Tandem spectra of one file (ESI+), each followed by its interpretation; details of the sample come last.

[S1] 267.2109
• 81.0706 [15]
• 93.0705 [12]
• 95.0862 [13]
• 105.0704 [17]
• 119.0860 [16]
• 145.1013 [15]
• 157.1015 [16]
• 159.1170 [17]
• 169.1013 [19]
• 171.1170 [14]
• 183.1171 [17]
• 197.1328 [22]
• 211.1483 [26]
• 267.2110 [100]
Ion formula C20H27+; adduct and structure open. (p = 1.00). CE 27.5.
Annotated peaks: 267.2110: C20H27+ (precursor); 211.1483: C16H19+ loss of C4H8; 197.1328: C15H17+ loss of C5H10; 183.1171: C14H15+ loss of C6H12; 171.1170: C13H15+ loss of C7H12; 169.1013: C13H13+ loss of C7H14; 159.1170: C12H15+; 157.1015: C12H13+; 145.1013: C11H13+; 119.0860: C9H11+; 105.0704: C8H9+; 95.0862: C7H11+; 93.0705: C7H9+; 81.0706: C6H9+

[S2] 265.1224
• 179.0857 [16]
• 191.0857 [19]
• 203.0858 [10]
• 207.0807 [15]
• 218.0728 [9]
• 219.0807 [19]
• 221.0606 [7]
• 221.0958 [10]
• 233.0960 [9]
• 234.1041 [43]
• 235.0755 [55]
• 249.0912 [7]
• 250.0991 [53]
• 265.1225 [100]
Ion formula C18H17O2+; adduct and structure open. (p = 1.00). CE 27.5.
Annotated peaks: 265.1225: C18H17O2+ (precursor); 250.0991: C17H14O2+•; 249.0912: C17H13O2+ loss of CH4; 235.0755: C16H11O2+ loss of C2H6; 234.1041: C17H14O+•; 233.0960: C17H13O+ loss of CH4O; 221.0958: C16H13O+ loss of C2H4O; 221.0606: C15H9O2+ loss of C3H8; 219.0807: C16H11O+ loss of C2H6O; 218.0728: C16H10O+•; 207.0807: C15H11O+ loss of C3H6O; 203.0858: C16H11+ loss of C2H6O2; 191.0857: C15H11+ loss of C3H6O2; 179.0857: C14H11+ loss of C4H6O2

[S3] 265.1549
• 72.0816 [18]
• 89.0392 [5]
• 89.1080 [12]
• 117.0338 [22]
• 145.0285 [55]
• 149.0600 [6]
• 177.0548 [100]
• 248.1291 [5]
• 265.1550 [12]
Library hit: Feruloylputrescine; C14H20N2O3; [M+H]+; COc1cc(C=CC(=O)NCCCCN)ccc1O. (Cinnamic acids and derivatives). CE 27.5.
Annotated peaks: 265.1550: C14H21N2O3+ (precursor); 248.1291: C14H18NO3+ loss of NH3; 177.0548: C10H9O3+ feruloyl acylium; 149.0600: C9H9O2+ (piece *C=Cc1ccc(O)c(OC)c1); 145.0285: C9H5O2+; 117.0338: C8H5O+; 89.1080: C4H13N2+ (piece *NCCCCN); 89.0392: C7H5+; 72.0816: C4H10N+ (piece *CCCCN)

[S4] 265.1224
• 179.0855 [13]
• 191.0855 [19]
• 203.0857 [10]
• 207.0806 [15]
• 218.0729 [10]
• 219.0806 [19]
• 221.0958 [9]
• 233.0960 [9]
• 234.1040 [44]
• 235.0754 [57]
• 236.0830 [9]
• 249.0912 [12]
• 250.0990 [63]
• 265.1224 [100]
Ion formula C18H17O2+; adduct and structure open. (p = 1.00). CE 27.5.
Annotated peaks: 265.1224: C18H17O2+ (precursor); 250.0990: C17H14O2+•; 249.0912: C17H13O2+ loss of CH4; 236.0830: C16H12O2+•; 235.0754: C16H11O2+ loss of C2H6; 234.1040: C17H14O+•; 233.0960: C17H13O+ loss of CH4O; 221.0958: C16H13O+ loss of C2H4O; 219.0806: C16H11O+ loss of C2H6O; 218.0729: C16H10O+•; 207.0806: C15H11O+ loss of C3H6O; 203.0857: C16H11+ loss of C2H6O2; 191.0855: C15H11+ loss of C3H6O2; 179.0855: C14H11+ loss of C4H6O2

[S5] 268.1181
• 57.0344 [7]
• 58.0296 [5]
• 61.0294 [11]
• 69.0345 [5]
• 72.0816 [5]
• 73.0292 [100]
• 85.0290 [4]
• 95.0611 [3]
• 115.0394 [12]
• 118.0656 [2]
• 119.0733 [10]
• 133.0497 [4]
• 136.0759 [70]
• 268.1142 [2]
Ion formula C13H18NO5+; adduct and structure open. (p = 0.99). CE 27.5.
Annotated peaks: 136.0759: C8H10NO+; 115.0394: C5H7O3+; 73.0292: C3H5O2+; 72.0816: C4H10N+; 69.0345: C4H5O+; 61.0294: C2H5O2+; 58.0296: C2H4NO+; 57.0344: C3H5O+

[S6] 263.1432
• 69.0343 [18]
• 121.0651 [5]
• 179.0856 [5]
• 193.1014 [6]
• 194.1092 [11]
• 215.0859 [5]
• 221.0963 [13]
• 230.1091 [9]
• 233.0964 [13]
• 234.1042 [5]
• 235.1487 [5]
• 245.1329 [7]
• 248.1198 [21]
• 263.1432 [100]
Ion formula C19H19O+; adduct and structure open. (p = 0.99). CE 27.5.
Annotated peaks: 263.1432: C19H19O+ (precursor); 248.1198: C18H16O+•; 245.1329: C19H17+ loss of H2O; 235.1487: C18H19+ loss of CO; 234.1042: C17H14O+•; 233.0964: C17H13O+ loss of C2H6; 230.1091: C18H14+•; 221.0963: C16H13O+ loss of C3H6; 215.0859: C17H11+ loss of C2H8O; 194.1092: C15H14+•; 193.1014: C15H13+ loss of C4H6O; 179.0856: C14H11+ loss of C5H8O; 121.0651: C8H9O+; 69.0343: C4H5O+

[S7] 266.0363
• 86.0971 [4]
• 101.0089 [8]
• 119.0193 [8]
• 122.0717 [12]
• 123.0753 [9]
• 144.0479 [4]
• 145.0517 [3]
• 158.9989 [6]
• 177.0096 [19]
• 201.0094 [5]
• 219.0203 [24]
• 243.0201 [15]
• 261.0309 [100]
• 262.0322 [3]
No confident match or formula. CE 27.5.

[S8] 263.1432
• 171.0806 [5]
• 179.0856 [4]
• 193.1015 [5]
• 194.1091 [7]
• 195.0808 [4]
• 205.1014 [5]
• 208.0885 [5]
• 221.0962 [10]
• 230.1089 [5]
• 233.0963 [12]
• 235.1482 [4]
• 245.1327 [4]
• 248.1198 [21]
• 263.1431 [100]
Ion formula C19H19O+; adduct and structure open. (p = 0.99). CE 27.5.
Annotated peaks: 263.1431: C19H19O+ (precursor); 248.1198: C18H16O+•; 245.1327: C19H17+ loss of H2O; 235.1482: C18H19+ loss of CO; 233.0963: C17H13O+ loss of C2H6; 230.1089: C18H14+•; 221.0962: C16H13O+ loss of C3H6; 208.0885: C15H12O+•; 205.1014: C16H13+ loss of C3H6O; 195.0808: C14H11O+ loss of C5H8; 194.1091: C15H14+•; 193.1015: C15H13+ loss of C4H6O; 179.0856: C14H11+ loss of C5H8O; 171.0806: C12H11O+ loss of C7H8

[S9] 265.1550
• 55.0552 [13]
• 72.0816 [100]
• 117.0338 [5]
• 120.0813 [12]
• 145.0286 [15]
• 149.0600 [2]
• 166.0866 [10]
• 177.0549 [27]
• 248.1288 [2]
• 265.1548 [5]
Best structure, with high confidence: Feruloylputrescine, COc1cc(C=CC(=O)NCCCCN)ccc1O (C14H20N2O3, [M+H]+). Likely class: Cinnamic acids and derivatives. (p = 0.92). CE 27.5.
Annotated peaks: 265.1548: C14H21N2O3+ (precursor); 177.0549: C10H9O3+ feruloyl acylium; 166.0866: C9H12NO2+ loss of C5H9NO; 145.0286: C9H5O2+; 120.0813: C8H10N+; 117.0338: C8H5O+; 72.0816: C4H10N+ (piece *CCCCN); 55.0552: C4H7+
Ranked candidates for C14H20N2O3 [M+H]+: Feruloylputrescine, COc1cc(C=CC(=O)NCCCCN)ccc1O, p=0.92; other, p=0.08

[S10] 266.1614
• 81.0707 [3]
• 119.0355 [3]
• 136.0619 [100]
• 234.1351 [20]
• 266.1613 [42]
Ion C12H20N5O2+, likely [M+H]+ of C12H19N5O2; structure open. Likely class: Imidazopyrimidines. (p = 0.99). CE 27.5.
Annotated peaks: 266.1613: C12H20N5O2+ (precursor); 234.1351: C11H16N5O+ loss of CH4O; 136.0619: C5H6N5+

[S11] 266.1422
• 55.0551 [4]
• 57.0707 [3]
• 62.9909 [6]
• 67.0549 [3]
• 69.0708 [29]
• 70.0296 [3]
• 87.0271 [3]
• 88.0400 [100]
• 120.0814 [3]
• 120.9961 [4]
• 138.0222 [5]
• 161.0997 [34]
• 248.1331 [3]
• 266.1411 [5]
Ion C11H24NO4S+, likely [M+H]+ of C11H23NO4S; structure open. Likely class: Carboxylic acids and derivatives. (p = 0.98). CE 27.5.
Annotated peaks: 266.1411: C11H24NO4S+ (precursor); 161.0997: C8H17OS+; 138.0222: C3H8NO3S+; 88.0400: C3H6NO2+; 69.0708: C5H9+; 62.9909: CH3OS+; 55.0551: C4H7+

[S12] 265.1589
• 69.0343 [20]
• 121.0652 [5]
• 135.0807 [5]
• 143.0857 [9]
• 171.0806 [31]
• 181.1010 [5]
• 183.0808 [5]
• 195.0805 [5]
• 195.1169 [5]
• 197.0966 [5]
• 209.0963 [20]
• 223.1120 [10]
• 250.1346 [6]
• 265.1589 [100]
Ion formula C19H21O+; adduct and structure open. (p = 1.00). CE 27.5.
Annotated peaks: 265.1589: C19H21O+ (precursor); 223.1120: C16H15O+ loss of C3H6; 209.0963: C15H13O+ loss of C4H8; 197.0966: C14H13O+ loss of C5H8; 195.1169: C15H15+ loss of C4H6O; 195.0805: C14H11O+ loss of C5H10; 183.0808: C13H11O+ loss of C6H10; 181.1010: C14H13+ loss of C5H8O; 171.0806: C12H11O+ loss of C7H10; 143.0857: C11H11+; 135.0807: C9H11O+; 121.0652: C8H9O+; 69.0343: C4H5O+

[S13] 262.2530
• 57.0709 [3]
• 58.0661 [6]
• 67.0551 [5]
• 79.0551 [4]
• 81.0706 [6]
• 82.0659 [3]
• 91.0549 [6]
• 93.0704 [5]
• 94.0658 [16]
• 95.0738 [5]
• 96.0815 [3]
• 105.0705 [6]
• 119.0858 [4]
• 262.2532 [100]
Ion formula C18H32N+; adduct and structure open. (p = 1.00). CE 27.5.
Annotated peaks: 262.2532: C18H32N+ (precursor); 119.0858: C9H11+; 105.0705: C8H9+; 96.0815: C6H10N+; 94.0658: C6H8N+; 93.0704: C7H9+; 91.0549: C7H7+; 82.0659: C5H8N+; 81.0706: C6H9+; 79.0551: C6H7+; 67.0551: C5H7+; 58.0661: C3H8N+; 57.0709: C4H9+

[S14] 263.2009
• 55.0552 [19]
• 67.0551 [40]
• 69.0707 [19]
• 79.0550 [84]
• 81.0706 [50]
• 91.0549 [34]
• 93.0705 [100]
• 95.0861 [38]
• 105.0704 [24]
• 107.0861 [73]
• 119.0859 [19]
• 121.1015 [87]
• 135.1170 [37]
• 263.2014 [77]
Ion formula C17H27O2+; adduct and structure open. (p = 1.00). CE 27.5.
Annotated peaks: 263.2014: C17H27O2+ (precursor); 135.1170: C10H15+; 121.1015: C9H13+; 119.0859: C9H11+; 107.0861: C8H11+; 105.0704: C8H9+; 95.0861: C7H11+; 93.0705: C7H9+; 91.0549: C7H7+; 81.0706: C6H9+; 79.0550: C6H7+; 69.0707: C5H9+; 67.0551: C5H7+; 55.0552: C4H7+

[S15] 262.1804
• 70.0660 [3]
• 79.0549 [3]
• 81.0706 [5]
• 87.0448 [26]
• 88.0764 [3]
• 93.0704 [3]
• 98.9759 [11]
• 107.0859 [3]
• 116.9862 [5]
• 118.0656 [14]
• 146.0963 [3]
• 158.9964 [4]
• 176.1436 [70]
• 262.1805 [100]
Ion formula C16H24NO2+; adduct and structure open. (p = 0.99). CE 27.5.
Annotated peaks: 262.1805: C16H24NO2+ (precursor); 176.1436: C12H18N+ loss of C4H6O2; 146.0963: C10H12N+; 118.0656: C8H8N+; 107.0859: C8H11+; 93.0704: C7H9+; 87.0448: C4H7O2+; 81.0706: C6H9+; 79.0549: C6H7+; 70.0660: C4H8N+

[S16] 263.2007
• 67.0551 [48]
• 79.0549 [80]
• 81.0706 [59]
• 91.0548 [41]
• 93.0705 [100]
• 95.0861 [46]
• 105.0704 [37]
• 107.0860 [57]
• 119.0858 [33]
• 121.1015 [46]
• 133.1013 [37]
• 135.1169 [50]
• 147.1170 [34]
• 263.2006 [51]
Ion formula C17H27O2+; adduct and structure open. (p = 1.00). CE 27.5.
Annotated peaks: 263.2006: C17H27O2+ (precursor); 147.1170: C11H15+; 135.1169: C10H15+; 133.1013: C10H13+; 121.1015: C9H13+; 119.0858: C9H11+; 107.0860: C8H11+; 105.0704: C8H9+; 95.0861: C7H11+; 93.0705: C7H9+; 91.0548: C7H7+; 81.0706: C6H9+; 79.0549: C6H7+; 67.0551: C5H7+

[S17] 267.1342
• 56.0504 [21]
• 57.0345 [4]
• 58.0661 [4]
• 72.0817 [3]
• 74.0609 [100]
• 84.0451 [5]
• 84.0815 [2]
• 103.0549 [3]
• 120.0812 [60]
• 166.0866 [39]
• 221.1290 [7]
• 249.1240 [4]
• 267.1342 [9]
Level 2: H-Thr-Phe-OH | C13H18N2O4 | [M+H]+ | C(=O)(NC(Cc1ccccc1)C(=O)O)C(N)C(C)O. Belongs to Carboxylic acids and derivatives. CE 27.5.
Annotated peaks: 267.1342: C13H19N2O4+ (precursor); 249.1240: C13H17N2O3+ loss of H2O; 221.1290: C12H17N2O2+ loss of CH2O2; 166.0866: C9H12NO2+ (piece *NC(Cc1ccccc1)C(=O)O); 120.0812: C8H10N+ phenylalanine immonium; 84.0815: C5H10N+; 84.0451: C4H6NO+; 74.0609: C3H8NO+; 72.0817: C4H10N+; 58.0661: C3H8N+; 57.0345: C3H5O+; 56.0504: C3H6N+

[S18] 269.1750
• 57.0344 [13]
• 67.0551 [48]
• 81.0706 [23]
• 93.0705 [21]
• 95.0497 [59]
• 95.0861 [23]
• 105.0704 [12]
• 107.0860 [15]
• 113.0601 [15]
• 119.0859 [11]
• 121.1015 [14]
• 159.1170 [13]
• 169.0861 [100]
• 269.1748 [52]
Ion formula C15H25O4+; adduct and structure open. (p = 0.99). CE 27.5.
Annotated peaks: 269.1748: C15H25O4+ (precursor); 169.0861: C9H13O3+; 159.1170: C12H15+; 121.1015: C9H13+; 119.0859: C9H11+; 113.0601: C6H9O2+; 107.0860: C8H11+; 105.0704: C8H9+; 95.0861: C7H11+; 95.0497: C6H7O+; 93.0705: C7H9+; 81.0706: C6H9+; 67.0551: C5H7+; 57.0344: C3H5O+

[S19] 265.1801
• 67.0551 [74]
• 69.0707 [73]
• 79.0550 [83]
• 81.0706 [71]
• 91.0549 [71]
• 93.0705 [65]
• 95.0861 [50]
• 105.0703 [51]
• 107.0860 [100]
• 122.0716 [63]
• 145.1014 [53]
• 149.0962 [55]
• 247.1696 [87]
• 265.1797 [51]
Level 3: related to FA 18:4;O, with -C2H4 (-28.0313 Da). 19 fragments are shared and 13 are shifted. Ion C16H25O3+, neutral C16H24O3. Most simply C2H4 fewer (chain two carbons shorter), position undetermined. The scaffold is a hypothesis. CE 27.5.
Annotated peaks: 265.1797: C16H25O3+ (precursor); 247.1696: C16H23O2+ loss of H2O; 149.0962: C10H13O+; 145.1014: C11H13+; 107.0860: C8H11+; 105.0703: C8H9+; 95.0861: C7H11+; 93.0705: C7H9+; 91.0549: C7H7+; 81.0706: C6H9+; 79.0550: C6H7+; 69.0707: C5H9+; 67.0551: C5H7+

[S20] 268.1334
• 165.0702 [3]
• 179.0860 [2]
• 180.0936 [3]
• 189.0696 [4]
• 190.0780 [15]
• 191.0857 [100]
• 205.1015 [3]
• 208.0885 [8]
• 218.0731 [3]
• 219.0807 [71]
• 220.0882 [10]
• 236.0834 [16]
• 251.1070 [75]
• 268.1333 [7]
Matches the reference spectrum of 1-methoxy-5,6,6a,7-tetrahydro-4H-dibenzo[de,g]quinolin-2-ol. Formula C17H17NO2, ion [M+H]+, structure COc1c(O)cc2c3c1-c1ccccc1CC3NCC2. Class: Alkaloids and derivatives / Aporphines. CE 27.5.
Annotated peaks: 268.1333: C17H18NO2+ (precursor); 251.1070: C17H15O2+ loss of NH3; 236.0834: C16H12O2+•; 220.0882: C16H12O+•; 219.0807: C16H11O+ loss of CH7NO; 191.0857: C15H11+ loss of C2H7NO2; 190.0780: C15H10+•; 189.0696: C15H9+ loss of C2H9NO2

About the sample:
Species named by the depositors: Lycium chinense
Acquired on: Q Exactive
Title: Reference metabolome of Lycium chinense, several tissues, redundant spectra removed
